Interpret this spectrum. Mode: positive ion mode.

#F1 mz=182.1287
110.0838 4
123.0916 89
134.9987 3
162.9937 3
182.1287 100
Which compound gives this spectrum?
C9H16N3O+; most likely C9H15N3O as [M+H]+. No structure assigned. Estimated probability 0.93. RT 20 s.
Peak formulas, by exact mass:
- m/z 182.1287 C9H16N3O+ precursor
- m/z 123.0916 C7H11N2+ (C2H5NO lost)

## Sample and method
Source given for the study: environmental samples
Instrument: Q Exactive
This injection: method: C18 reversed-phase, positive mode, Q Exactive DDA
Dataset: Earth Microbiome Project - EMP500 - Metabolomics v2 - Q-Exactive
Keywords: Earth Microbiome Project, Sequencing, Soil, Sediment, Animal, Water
